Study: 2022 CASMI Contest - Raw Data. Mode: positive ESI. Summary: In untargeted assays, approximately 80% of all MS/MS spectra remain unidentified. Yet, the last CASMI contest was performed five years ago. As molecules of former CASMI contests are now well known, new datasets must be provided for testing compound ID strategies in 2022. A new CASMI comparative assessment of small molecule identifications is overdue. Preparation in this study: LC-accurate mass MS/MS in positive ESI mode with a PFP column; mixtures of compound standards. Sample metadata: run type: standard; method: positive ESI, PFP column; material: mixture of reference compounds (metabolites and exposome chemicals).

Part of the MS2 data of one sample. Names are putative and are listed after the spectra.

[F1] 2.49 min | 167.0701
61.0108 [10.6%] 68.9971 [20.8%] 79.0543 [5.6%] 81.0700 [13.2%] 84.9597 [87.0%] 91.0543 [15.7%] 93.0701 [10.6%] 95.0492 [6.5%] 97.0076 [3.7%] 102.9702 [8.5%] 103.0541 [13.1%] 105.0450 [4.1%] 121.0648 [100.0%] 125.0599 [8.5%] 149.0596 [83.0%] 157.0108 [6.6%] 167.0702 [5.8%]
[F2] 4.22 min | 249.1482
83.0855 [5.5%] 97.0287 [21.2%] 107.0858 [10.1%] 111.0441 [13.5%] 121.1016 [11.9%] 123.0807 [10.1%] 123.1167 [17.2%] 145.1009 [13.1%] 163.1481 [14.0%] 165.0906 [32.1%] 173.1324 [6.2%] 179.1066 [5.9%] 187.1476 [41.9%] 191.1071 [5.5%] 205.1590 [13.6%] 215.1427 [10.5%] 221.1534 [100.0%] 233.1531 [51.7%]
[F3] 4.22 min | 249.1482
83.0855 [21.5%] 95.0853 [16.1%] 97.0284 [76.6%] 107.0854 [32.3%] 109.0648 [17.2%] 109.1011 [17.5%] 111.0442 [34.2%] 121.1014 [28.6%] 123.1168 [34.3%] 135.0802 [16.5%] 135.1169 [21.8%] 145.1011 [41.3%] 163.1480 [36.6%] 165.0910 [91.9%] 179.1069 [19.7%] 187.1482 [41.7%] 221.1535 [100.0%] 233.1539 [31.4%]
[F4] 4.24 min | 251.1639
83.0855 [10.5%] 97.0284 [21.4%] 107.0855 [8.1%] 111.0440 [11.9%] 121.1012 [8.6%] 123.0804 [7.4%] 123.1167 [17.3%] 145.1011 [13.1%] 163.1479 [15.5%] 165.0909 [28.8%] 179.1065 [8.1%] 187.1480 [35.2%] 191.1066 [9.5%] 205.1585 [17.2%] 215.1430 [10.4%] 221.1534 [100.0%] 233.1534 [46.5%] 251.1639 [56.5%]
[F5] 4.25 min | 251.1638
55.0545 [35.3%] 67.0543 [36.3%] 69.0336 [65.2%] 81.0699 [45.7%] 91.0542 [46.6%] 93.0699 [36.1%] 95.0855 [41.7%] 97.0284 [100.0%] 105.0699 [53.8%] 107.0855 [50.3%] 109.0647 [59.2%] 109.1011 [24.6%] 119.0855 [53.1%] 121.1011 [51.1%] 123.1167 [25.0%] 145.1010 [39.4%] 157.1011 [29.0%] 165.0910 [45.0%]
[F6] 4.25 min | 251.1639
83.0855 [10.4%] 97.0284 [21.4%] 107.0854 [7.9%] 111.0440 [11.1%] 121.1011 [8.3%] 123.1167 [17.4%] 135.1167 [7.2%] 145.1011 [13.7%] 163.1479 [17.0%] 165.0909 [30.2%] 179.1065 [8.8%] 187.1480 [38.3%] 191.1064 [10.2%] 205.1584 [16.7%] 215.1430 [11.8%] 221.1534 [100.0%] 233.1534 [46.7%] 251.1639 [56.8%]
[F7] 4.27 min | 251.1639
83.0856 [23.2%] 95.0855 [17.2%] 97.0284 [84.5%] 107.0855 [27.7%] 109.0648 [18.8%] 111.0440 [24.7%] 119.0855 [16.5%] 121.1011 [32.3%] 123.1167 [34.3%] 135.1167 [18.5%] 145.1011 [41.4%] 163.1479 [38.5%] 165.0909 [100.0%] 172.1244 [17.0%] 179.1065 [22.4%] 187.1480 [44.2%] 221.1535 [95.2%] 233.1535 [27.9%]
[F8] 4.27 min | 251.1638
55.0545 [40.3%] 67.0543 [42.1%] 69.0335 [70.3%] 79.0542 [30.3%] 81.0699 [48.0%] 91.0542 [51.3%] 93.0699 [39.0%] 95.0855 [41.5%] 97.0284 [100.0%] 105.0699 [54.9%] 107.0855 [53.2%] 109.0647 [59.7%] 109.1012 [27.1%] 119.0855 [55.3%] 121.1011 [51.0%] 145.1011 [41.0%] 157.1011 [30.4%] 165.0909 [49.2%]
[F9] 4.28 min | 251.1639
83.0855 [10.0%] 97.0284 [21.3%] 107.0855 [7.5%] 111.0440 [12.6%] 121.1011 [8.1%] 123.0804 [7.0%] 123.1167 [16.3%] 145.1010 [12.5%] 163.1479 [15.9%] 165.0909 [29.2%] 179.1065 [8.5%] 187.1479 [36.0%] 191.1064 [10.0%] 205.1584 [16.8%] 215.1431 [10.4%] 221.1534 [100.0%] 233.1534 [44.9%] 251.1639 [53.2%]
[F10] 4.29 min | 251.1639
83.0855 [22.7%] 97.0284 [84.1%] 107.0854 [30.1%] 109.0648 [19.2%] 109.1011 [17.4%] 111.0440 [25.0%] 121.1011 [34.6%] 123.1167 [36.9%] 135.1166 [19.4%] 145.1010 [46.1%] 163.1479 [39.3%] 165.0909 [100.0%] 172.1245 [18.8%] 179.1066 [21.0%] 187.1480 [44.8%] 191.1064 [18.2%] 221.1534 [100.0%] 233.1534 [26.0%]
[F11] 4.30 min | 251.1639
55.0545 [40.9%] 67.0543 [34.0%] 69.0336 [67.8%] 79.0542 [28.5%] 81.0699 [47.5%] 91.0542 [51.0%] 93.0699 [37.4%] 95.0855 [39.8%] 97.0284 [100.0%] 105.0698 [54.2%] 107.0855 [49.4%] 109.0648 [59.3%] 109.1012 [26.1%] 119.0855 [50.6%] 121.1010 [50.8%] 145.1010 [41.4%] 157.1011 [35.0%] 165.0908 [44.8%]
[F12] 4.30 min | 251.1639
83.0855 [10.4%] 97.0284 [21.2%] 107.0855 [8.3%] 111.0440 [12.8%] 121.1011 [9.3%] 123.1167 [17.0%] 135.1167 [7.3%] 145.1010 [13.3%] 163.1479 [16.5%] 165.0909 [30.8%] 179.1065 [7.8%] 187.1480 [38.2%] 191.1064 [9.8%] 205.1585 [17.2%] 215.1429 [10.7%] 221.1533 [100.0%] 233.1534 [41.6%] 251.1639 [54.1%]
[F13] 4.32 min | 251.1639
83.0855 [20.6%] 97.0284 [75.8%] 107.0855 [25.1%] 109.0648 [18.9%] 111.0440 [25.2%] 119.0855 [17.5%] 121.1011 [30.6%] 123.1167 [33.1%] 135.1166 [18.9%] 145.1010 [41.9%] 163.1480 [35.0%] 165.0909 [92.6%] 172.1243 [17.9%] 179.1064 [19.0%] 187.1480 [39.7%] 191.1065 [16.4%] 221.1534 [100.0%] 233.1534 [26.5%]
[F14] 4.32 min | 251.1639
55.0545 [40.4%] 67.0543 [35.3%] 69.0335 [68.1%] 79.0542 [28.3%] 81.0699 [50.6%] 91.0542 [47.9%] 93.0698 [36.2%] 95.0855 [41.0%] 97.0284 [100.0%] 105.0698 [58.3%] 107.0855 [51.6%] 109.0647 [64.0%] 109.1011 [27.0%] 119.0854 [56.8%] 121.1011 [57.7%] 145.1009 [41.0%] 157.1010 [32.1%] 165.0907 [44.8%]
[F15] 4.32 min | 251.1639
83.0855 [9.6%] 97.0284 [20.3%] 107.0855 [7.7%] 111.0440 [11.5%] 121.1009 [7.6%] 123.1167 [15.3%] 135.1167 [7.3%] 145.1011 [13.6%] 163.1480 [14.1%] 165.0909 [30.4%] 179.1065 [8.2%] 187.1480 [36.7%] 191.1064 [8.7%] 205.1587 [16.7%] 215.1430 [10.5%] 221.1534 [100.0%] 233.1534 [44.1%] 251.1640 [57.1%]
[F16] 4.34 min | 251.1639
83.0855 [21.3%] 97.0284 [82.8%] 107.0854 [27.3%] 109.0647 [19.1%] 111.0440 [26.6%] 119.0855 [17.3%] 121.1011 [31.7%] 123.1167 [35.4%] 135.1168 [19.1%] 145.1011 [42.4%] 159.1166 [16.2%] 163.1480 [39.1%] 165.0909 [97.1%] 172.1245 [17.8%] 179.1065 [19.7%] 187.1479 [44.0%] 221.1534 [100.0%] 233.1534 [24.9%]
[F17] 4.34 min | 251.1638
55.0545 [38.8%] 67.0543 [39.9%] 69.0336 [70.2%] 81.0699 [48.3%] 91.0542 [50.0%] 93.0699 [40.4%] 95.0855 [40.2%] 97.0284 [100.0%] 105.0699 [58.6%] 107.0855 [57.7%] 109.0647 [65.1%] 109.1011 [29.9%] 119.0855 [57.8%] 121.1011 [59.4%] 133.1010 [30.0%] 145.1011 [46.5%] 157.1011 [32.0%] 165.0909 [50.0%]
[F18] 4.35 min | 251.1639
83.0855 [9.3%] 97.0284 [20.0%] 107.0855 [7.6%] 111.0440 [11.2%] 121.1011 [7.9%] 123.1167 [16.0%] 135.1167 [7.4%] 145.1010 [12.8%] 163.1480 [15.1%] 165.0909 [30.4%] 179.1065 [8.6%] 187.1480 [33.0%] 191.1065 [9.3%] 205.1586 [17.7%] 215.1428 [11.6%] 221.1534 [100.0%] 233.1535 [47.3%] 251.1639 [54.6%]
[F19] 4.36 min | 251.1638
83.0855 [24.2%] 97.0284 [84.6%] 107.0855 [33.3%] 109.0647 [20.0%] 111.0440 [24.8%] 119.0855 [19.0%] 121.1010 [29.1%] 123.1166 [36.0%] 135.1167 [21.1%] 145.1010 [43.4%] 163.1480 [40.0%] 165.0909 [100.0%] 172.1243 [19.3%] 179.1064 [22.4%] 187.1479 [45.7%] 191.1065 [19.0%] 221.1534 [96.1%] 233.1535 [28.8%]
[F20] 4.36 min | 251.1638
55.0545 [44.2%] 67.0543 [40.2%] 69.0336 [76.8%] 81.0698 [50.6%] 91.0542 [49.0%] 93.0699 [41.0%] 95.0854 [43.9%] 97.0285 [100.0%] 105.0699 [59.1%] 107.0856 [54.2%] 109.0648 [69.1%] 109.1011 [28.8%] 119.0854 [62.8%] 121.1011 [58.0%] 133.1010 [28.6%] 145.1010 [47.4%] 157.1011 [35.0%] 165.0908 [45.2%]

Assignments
F1 (167.0701): Ion formula C9H11O3+; adduct and structure open.
Assigned peaks: 68.9971: C3HO2+ (C6H10O lost) | 79.0543: C6H7+ (C3H4O3 lost) | 81.0700: C6H9+ (C3H2O3 lost) | 91.0543: C7H7+ (C2H4O3 lost) | 93.0701: C7H9+ (C2H2O3 lost) | 95.0492: C6H7O+ (C3H4O2 lost) | 103.0541: C8H7+ (CH2O2 + H2O lost) | 121.0648: C8H9O+ (CH2O2 lost) | 125.0599: C7H9O2+ (C2H2O lost) | 149.0596: C9H9O2+ (H2O lost) | 167.0702: C9H11O3+ (precursor)
F2 (249.1482): Ion formula C15H21O3+; adduct and structure open.
Assigned peaks: 83.0855: C6H11+ (C9H10O3 lost) | 97.0287: C5H5O2+ (C10H16O lost) | 107.0858: C8H11+ (C7H10O3 lost) | 111.0441: C6H7O2+ (C9H14O lost) | 121.1016: C9H13+ (C6H8O3 lost) | 123.0807: C8H11O+ (C7H10O2 lost) | 123.1167: C9H15+ (C6H6O3 lost) | 145.1009: C11H13+ (C4H8O3 lost) | 163.1481: C12H19+ (C3H2O3 lost) | 165.0906: C10H13O2+ (C5H8O lost) | 173.1324: C13H17+ (C2H4O3 lost) | 179.1066: C11H15O2+ (C4H6O lost) | 187.1476: C14H19+ (CH2O3 lost) | 191.1071: C12H15O2+ (C3H6O lost) | 205.1590: C14H21O+ (CO2 lost) | 221.1534: C14H21O2+ (CO lost)
F3 (249.1482): Ion formula C15H21O3+; adduct and structure open.
Assigned peaks: 83.0855: C6H11+ (C9H10O3 lost) | 95.0853: C7H11+ (C8H10O3 lost) | 97.0284: C5H5O2+ (C10H16O lost) | 107.0854: C8H11+ (C7H10O3 lost) | 109.0648: C7H9O+ (C8H12O2 lost) | 109.1011: C8H13+ (C7H8O3 lost) | 111.0442: C6H7O2+ (C9H14O lost) | 121.1014: C9H13+ (C6H8O3 lost) | 123.1168: C9H15+ (C6H6O3 lost) | 135.0802: C9H11O+ (C6H10O2 lost) | 135.1169: C10H15+ (C5H6O3 lost) | 145.1011: C11H13+ (C4H8O3 lost) | 163.1480: C12H19+ (C3H2O3 lost) | 165.0910: C10H13O2+ (C5H8O lost) | 179.1069: C11H15O2+ (C4H6O lost) | 187.1482: C14H19+ (CH2O3 lost) | 221.1535: C14H21O2+ (CO lost)
F4 (251.1639): Ion formula C15H23O3+; adduct and structure open.
Assigned peaks: 83.0855: C6H11+ (C9H12O3 lost) | 97.0284: C5H5O2+ (C10H18O lost) | 107.0855: C8H11+ (C7H12O3 lost) | 111.0440: C6H7O2+ (C9H16O lost) | 121.1012: C9H13+ (C6H10O3 lost) | 123.0804: C8H11O+ (C7H12O2 lost) | 123.1167: C9H15+ (C6H8O3 lost) | 145.1011: C11H13+ (C4H10O3 lost) | 163.1479: C12H19+ (C3H4O3 lost) | 165.0909: C10H13O2+ (C5H10O lost) | 179.1065: C11H15O2+ (C4H8O lost) | 187.1480: C14H19+ (CH2O2 + H2O lost) | 191.1066: C12H15O2+ (C3H8O lost) | 205.1585: C14H21O+ (CH2O2 lost) | 215.1430: C15H19O+ (2 H2O lost) | 221.1534: C14H21O2+ (CH2O lost) | 233.1534: C15H21O2+ (H2O lost) | 251.1639: C15H23O3+ (precursor)
F5 (251.1638): Ion C15H23O3+, likely [M+H]+ of C15H22O3; structure open.
Assigned peaks: 55.0545: C4H7+ (C11H16O3 lost) | 67.0543: C5H7+ (C10H16O3 lost) | 69.0336: C4H5O+ (C11H18O2 lost) | 81.0699: C6H9+ (C9H14O3 lost) | 91.0542: C7H7+ (C8H16O3 lost) | 93.0699: C7H9+ (C8H14O3 lost) | 95.0855: C7H11+ (C8H12O3 lost) | 97.0284: C5H5O2+ (C10H18O lost) | 105.0699: C8H9+ (C7H14O3 lost) | 107.0855: C8H11+ (C7H12O3 lost) | 109.0647: C7H9O+ (C8H14O2 lost) | 109.1011: C8H13+ (C7H10O3 lost) | 119.0855: C9H11+ (C6H12O3 lost) | 121.1011: C9H13+ (C6H10O3 lost) | 123.1167: C9H15+ (C6H8O3 lost) | 145.1010: C11H13+ (C4H10O3 lost) | 157.1011: C12H13+ (C3H10O3 lost) | 165.0910: C10H13O2+ (C5H10O lost)
F6 (251.1639): Ion formula C15H23O3+; adduct and structure open.
Assigned peaks: 83.0855: C6H11+ (C9H12O3 lost) | 97.0284: C5H5O2+ (C10H18O lost) | 107.0854: C8H11+ (C7H12O3 lost) | 111.0440: C6H7O2+ (C9H16O lost) | 121.1011: C9H13+ (C6H10O3 lost) | 123.1167: C9H15+ (C6H8O3 lost) | 135.1167: C10H15+ (C5H8O3 lost) | 145.1011: C11H13+ (C4H10O3 lost) | 163.1479: C12H19+ (C3H4O3 lost) | 165.0909: C10H13O2+ (C5H10O lost) | 179.1065: C11H15O2+ (C4H8O lost) | 187.1480: C14H19+ (CH2O2 + H2O lost) | 191.1064: C12H15O2+ (C3H8O lost) | 205.1584: C14H21O+ (CH2O2 lost) | 215.1430: C15H19O+ (2 H2O lost) | 221.1534: C14H21O2+ (CH2O lost) | 233.1534: C15H21O2+ (H2O lost) | 251.1639: C15H23O3+ (precursor)
F7 (251.1639): Ion formula C15H23O3+; adduct and structure open.
Assigned peaks: 83.0856: C6H11+ (C9H12O3 lost) | 95.0855: C7H11+ (C8H12O3 lost) | 97.0284: C5H5O2+ (C10H18O lost) | 107.0855: C8H11+ (C7H12O3 lost) | 109.0648: C7H9O+ (C8H14O2 lost) | 111.0440: C6H7O2+ (C9H16O lost) | 119.0855: C9H11+ (C6H12O3 lost) | 121.1011: C9H13+ (C6H10O3 lost) | 123.1167: C9H15+ (C6H8O3 lost) | 135.1167: C10H15+ (C5H8O3 lost) | 145.1011: C11H13+ (C4H10O3 lost) | 163.1479: C12H19+ (C3H4O3 lost) | 165.0909: C10H13O2+ (C5H10O lost) | 172.1244: C13H16+• | 179.1065: C11H15O2+ (C4H8O lost) | 187.1480: C14H19+ (CH2O2 + H2O lost) | 221.1535: C14H21O2+ (CH2O lost) | 233.1535: C15H21O2+ (H2O lost)
F8 (251.1638): Ion formula C15H23O3+; adduct and structure open.
Assigned peaks: 55.0545: C4H7+ (C11H16O3 lost) | 67.0543: C5H7+ (C10H16O3 lost) | 69.0335: C4H5O+ (C11H18O2 lost) | 79.0542: C6H7+ (C9H16O3 lost) | 81.0699: C6H9+ (C9H14O3 lost) | 91.0542: C7H7+ (C8H16O3 lost) | 93.0699: C7H9+ (C8H14O3 lost) | 95.0855: C7H11+ (C8H12O3 lost) | 97.0284: C5H5O2+ (C10H18O lost) | 105.0699: C8H9+ (C7H14O3 lost) | 107.0855: C8H11+ (C7H12O3 lost) | 109.0647: C7H9O+ (C8H14O2 lost) | 109.1012: C8H13+ (C7H10O3 lost) | 119.0855: C9H11+ (C6H12O3 lost) | 121.1011: C9H13+ (C6H10O3 lost) | 145.1011: C11H13+ (C4H10O3 lost) | 157.1011: C12H13+ (C3H10O3 lost) | 165.0909: C10H13O2+ (C5H10O lost)
F9 (251.1639): Ion formula C15H23O3+; adduct and structure open.
Assigned peaks: 83.0855: C6H11+ (C9H12O3 lost) | 97.0284: C5H5O2+ (C10H18O lost) | 107.0855: C8H11+ (C7H12O3 lost) | 111.0440: C6H7O2+ (C9H16O lost) | 121.1011: C9H13+ (C6H10O3 lost) | 123.0804: C8H11O+ (C7H12O2 lost) | 123.1167: C9H15+ (C6H8O3 lost) | 145.1010: C11H13+ (C4H10O3 lost) | 163.1479: C12H19+ (C3H4O3 lost) | 165.0909: C10H13O2+ (C5H10O lost) | 179.1065: C11H15O2+ (C4H8O lost) | 187.1479: C14H19+ (CH2O2 + H2O lost) | 191.1064: C12H15O2+ (C3H8O lost) | 205.1584: C14H21O+ (CH2O2 lost) | 215.1431: C15H19O+ (2 H2O lost) | 221.1534: C14H21O2+ (CH2O lost) | 233.1534: C15H21O2+ (H2O lost) | 251.1639: C15H23O3+ (precursor)
F10 (251.1639): Ion formula C15H23O3+; adduct and structure open.
Assigned peaks: 83.0855: C6H11+ (C9H12O3 lost) | 97.0284: C5H5O2+ (C10H18O lost) | 107.0854: C8H11+ (C7H12O3 lost) | 109.0648: C7H9O+ (C8H14O2 lost) | 109.1011: C8H13+ (C7H10O3 lost) | 111.0440: C6H7O2+ (C9H16O lost) | 121.1011: C9H13+ (C6H10O3 lost) | 123.1167: C9H15+ (C6H8O3 lost) | 135.1166: C10H15+ (C5H8O3 lost) | 145.1010: C11H13+ (C4H10O3 lost) | 163.1479: C12H19+ (C3H4O3 lost) | 165.0909: C10H13O2+ (C5H10O lost) | 172.1245: C13H16+• | 179.1066: C11H15O2+ (C4H8O lost) | 187.1480: C14H19+ (CH2O2 + H2O lost) | 191.1064: C12H15O2+ (C3H8O lost) | 221.1534: C14H21O2+ (CH2O lost) | 233.1534: C15H21O2+ (H2O lost)
F11 (251.1639): Ion C15H23O3+, likely [M+H]+ of C15H22O3; structure open.
Assigned peaks: 55.0545: C4H7+ (C11H16O3 lost) | 67.0543: C5H7+ (C10H16O3 lost) | 69.0336: C4H5O+ (C11H18O2 lost) | 79.0542: C6H7+ (C9H16O3 lost) | 81.0699: C6H9+ (C9H14O3 lost) | 91.0542: C7H7+ (C8H16O3 lost) | 93.0699: C7H9+ (C8H14O3 lost) | 95.0855: C7H11+ (C8H12O3 lost) | 97.0284: C5H5O2+ (C10H18O lost) | 105.0698: C8H9+ (C7H14O3 lost) | 107.0855: C8H11+ (C7H12O3 lost) | 109.0648: C7H9O+ (C8H14O2 lost) | 109.1012: C8H13+ (C7H10O3 lost) | 119.0855: C9H11+ (C6H12O3 lost) | 121.1010: C9H13+ (C6H10O3 lost) | 145.1010: C11H13+ (C4H10O3 lost) | 157.1011: C12H13+ (C3H10O3 lost) | 165.0908: C10H13O2+ (C5H10O lost)
F12 (251.1639): Ion formula C15H23O3+; adduct and structure open.
Assigned peaks: 83.0855: C6H11+ (C9H12O3 lost) | 97.0284: C5H5O2+ (C10H18O lost) | 107.0855: C8H11+ (C7H12O3 lost) | 111.0440: C6H7O2+ (C9H16O lost) | 121.1011: C9H13+ (C6H10O3 lost) | 123.1167: C9H15+ (C6H8O3 lost) | 135.1167: C10H15+ (C5H8O3 lost) | 145.1010: C11H13+ (C4H10O3 lost) | 163.1479: C12H19+ (C3H4O3 lost) | 165.0909: C10H13O2+ (C5H10O lost) | 179.1065: C11H15O2+ (C4H8O lost) | 187.1480: C14H19+ (CH2O2 + H2O lost) | 191.1064: C12H15O2+ (C3H8O lost) | 205.1585: C14H21O+ (CH2O2 lost) | 215.1429: C15H19O+ (2 H2O lost) | 221.1533: C14H21O2+ (CH2O lost) | 233.1534: C15H21O2+ (H2O lost) | 251.1639: C15H23O3+ (precursor)
F13 (251.1639): Ion formula C15H23O3+; adduct and structure open.
Assigned peaks: 83.0855: C6H11+ (C9H12O3 lost) | 97.0284: C5H5O2+ (C10H18O lost) | 107.0855: C8H11+ (C7H12O3 lost) | 109.0648: C7H9O+ (C8H14O2 lost) | 111.0440: C6H7O2+ (C9H16O lost) | 119.0855: C9H11+ (C6H12O3 lost) | 121.1011: C9H13+ (C6H10O3 lost) | 123.1167: C9H15+ (C6H8O3 lost) | 135.1166: C10H15+ (C5H8O3 lost) | 145.1010: C11H13+ (C4H10O3 lost) | 163.1480: C12H19+ (C3H4O3 lost) | 165.0909: C10H13O2+ (C5H10O lost) | 172.1243: C13H16+• | 179.1064: C11H15O2+ (C4H8O lost) | 187.1480: C14H19+ (CH2O2 + H2O lost) | 191.1065: C12H15O2+ (C3H8O lost) | 221.1534: C14H21O2+ (CH2O lost) | 233.1534: C15H21O2+ (H2O lost)
F14 (251.1639): Ion C15H23O3+, likely [M+H]+ of C15H22O3; structure open.
Assigned peaks: 55.0545: C4H7+ (C11H16O3 lost) | 67.0543: C5H7+ (C10H16O3 lost) | 69.0335: C4H5O+ (C11H18O2 lost) | 79.0542: C6H7+ (C9H16O3 lost) | 81.0699: C6H9+ (C9H14O3 lost) | 91.0542: C7H7+ (C8H16O3 lost) | 93.0698: C7H9+ (C8H14O3 lost) | 95.0855: C7H11+ (C8H12O3 lost) | 97.0284: C5H5O2+ (C10H18O lost) | 105.0698: C8H9+ (C7H14O3 lost) | 107.0855: C8H11+ (C7H12O3 lost) | 109.0647: C7H9O+ (C8H14O2 lost) | 109.1011: C8H13+ (C7H10O3 lost) | 119.0854: C9H11+ (C6H12O3 lost) | 121.1011: C9H13+ (C6H10O3 lost) | 145.1009: C11H13+ (C4H10O3 lost) | 157.1010: C12H13+ (C3H10O3 lost) | 165.0907: C10H13O2+ (C5H10O lost)
F15 (251.1639): Ion formula C15H23O3+; adduct and structure open.
Assigned peaks: 83.0855: C6H11+ (C9H12O3 lost) | 97.0284: C5H5O2+ (C10H18O lost) | 107.0855: C8H11+ (C7H12O3 lost) | 111.0440: C6H7O2+ (C9H16O lost) | 121.1009: C9H13+ (C6H10O3 lost) | 123.1167: C9H15+ (C6H8O3 lost) | 135.1167: C10H15+ (C5H8O3 lost) | 145.1011: C11H13+ (C4H10O3 lost) | 163.1480: C12H19+ (C3H4O3 lost) | 165.0909: C10H13O2+ (C5H10O lost) | 179.1065: C11H15O2+ (C4H8O lost) | 187.1480: C14H19+ (CH2O2 + H2O lost) | 191.1064: C12H15O2+ (C3H8O lost) | 205.1587: C14H21O+ (CH2O2 lost) | 215.1430: C15H19O+ (2 H2O lost) | 221.1534: C14H21O2+ (CH2O lost) | 233.1534: C15H21O2+ (H2O lost) | 251.1640: C15H23O3+ (precursor)
F16 (251.1639): Ion formula C15H23O3+; adduct and structure open.
Assigned peaks: 83.0855: C6H11+ (C9H12O3 lost) | 97.0284: C5H5O2+ (C10H18O lost) | 107.0854: C8H11+ (C7H12O3 lost) | 109.0647: C7H9O+ (C8H14O2 lost) | 111.0440: C6H7O2+ (C9H16O lost) | 119.0855: C9H11+ (C6H12O3 lost) | 121.1011: C9H13+ (C6H10O3 lost) | 123.1167: C9H15+ (C6H8O3 lost) | 135.1168: C10H15+ (C5H8O3 lost) | 145.1011: C11H13+ (C4H10O3 lost) | 159.1166: C12H15+ (C3H8O3 lost) | 163.1480: C12H19+ (C3H4O3 lost) | 165.0909: C10H13O2+ (C5H10O lost) | 172.1245: C13H16+• | 179.1065: C11H15O2+ (C4H8O lost) | 187.1479: C14H19+ (CH2O2 + H2O lost) | 221.1534: C14H21O2+ (CH2O lost) | 233.1534: C15H21O2+ (H2O lost)
F17 (251.1638): Ion C15H23O3+, likely [M+H]+ of C15H22O3; structure open.
Assigned peaks: 55.0545: C4H7+ (C11H16O3 lost) | 67.0543: C5H7+ (C10H16O3 lost) | 69.0336: C4H5O+ (C11H18O2 lost) | 81.0699: C6H9+ (C9H14O3 lost) | 91.0542: C7H7+ (C8H16O3 lost) | 93.0699: C7H9+ (C8H14O3 lost) | 95.0855: C7H11+ (C8H12O3 lost) | 97.0284: C5H5O2+ (C10H18O lost) | 105.0699: C8H9+ (C7H14O3 lost) | 107.0855: C8H11+ (C7H12O3 lost) | 109.0647: C7H9O+ (C8H14O2 lost) | 109.1011: C8H13+ (C7H10O3 lost) | 119.0855: C9H11+ (C6H12O3 lost) | 121.1011: C9H13+ (C6H10O3 lost) | 133.1010: C10H13+ (C5H10O3 lost) | 145.1011: C11H13+ (C4H10O3 lost) | 157.1011: C12H13+ (C3H10O3 lost) | 165.0909: C10H13O2+ (C5H10O lost)
F18 (251.1639): Ion C15H23O3+, likely [M+H]+ of C15H22O3; structure open.
Assigned peaks: 83.0855: C6H11+ (C9H12O3 lost) | 97.0284: C5H5O2+ (C10H18O lost) | 107.0855: C8H11+ (C7H12O3 lost) | 111.0440: C6H7O2+ (C9H16O lost) | 121.1011: C9H13+ (C6H10O3 lost) | 123.1167: C9H15+ (C6H8O3 lost) | 135.1167: C10H15+ (C5H8O3 lost) | 145.1010: C11H13+ (C4H10O3 lost) | 163.1480: C12H19+ (C3H4O3 lost) | 165.0909: C10H13O2+ (C5H10O lost) | 179.1065: C11H15O2+ (C4H8O lost) | 187.1480: C14H19+ (CH2O2 + H2O lost) | 191.1065: C12H15O2+ (C3H8O lost) | 205.1586: C14H21O+ (CH2O2 lost) | 215.1428: C15H19O+ (2 H2O lost) | 221.1534: C14H21O2+ (CH2O lost) | 233.1535: C15H21O2+ (H2O lost) | 251.1639: C15H23O3+ (precursor)
F19 (251.1638): Ion formula C15H23O3+; adduct and structure open.
Assigned peaks: 83.0855: C6H11+ (C9H12O3 lost) | 97.0284: C5H5O2+ (C10H18O lost) | 107.0855: C8H11+ (C7H12O3 lost) | 109.0647: C7H9O+ (C8H14O2 lost) | 111.0440: C6H7O2+ (C9H16O lost) | 119.0855: C9H11+ (C6H12O3 lost) | 121.1010: C9H13+ (C6H10O3 lost) | 123.1166: C9H15+ (C6H8O3 lost) | 135.1167: C10H15+ (C5H8O3 lost) | 145.1010: C11H13+ (C4H10O3 lost) | 163.1480: C12H19+ (C3H4O3 lost) | 165.0909: C10H13O2+ (C5H10O lost) | 172.1243: C13H16+• | 179.1064: C11H15O2+ (C4H8O lost) | 187.1479: C14H19+ (CH2O2 + H2O lost) | 191.1065: C12H15O2+ (C3H8O lost) | 221.1534: C14H21O2+ (CH2O lost) | 233.1535: C15H21O2+ (H2O lost)
F20 (251.1638): Ion formula C15H23O3+; adduct and structure open.
Assigned peaks: 55.0545: C4H7+ (C11H16O3 lost) | 67.0543: C5H7+ (C10H16O3 lost) | 69.0336: C4H5O+ (C11H18O2 lost) | 81.0698: C6H9+ (C9H14O3 lost) | 91.0542: C7H7+ (C8H16O3 lost) | 93.0699: C7H9+ (C8H14O3 lost) | 95.0854: C7H11+ (C8H12O3 lost) | 97.0285: C5H5O2+ (C10H18O lost) | 105.0699: C8H9+ (C7H14O3 lost) | 107.0856: C8H11+ (C7H12O3 lost) | 109.0648: C7H9O+ (C8H14O2 lost) | 109.1011: C8H13+ (C7H10O3 lost) | 119.0854: C9H11+ (C6H12O3 lost) | 121.1011: C9H13+ (C6H10O3 lost) | 133.1010: C10H13+ (C5H10O3 lost) | 145.1010: C11H13+ (C4H10O3 lost) | 157.1011: C12H13+ (C3H10O3 lost) | 165.0908: C10H13O2+ (C5H10O lost)
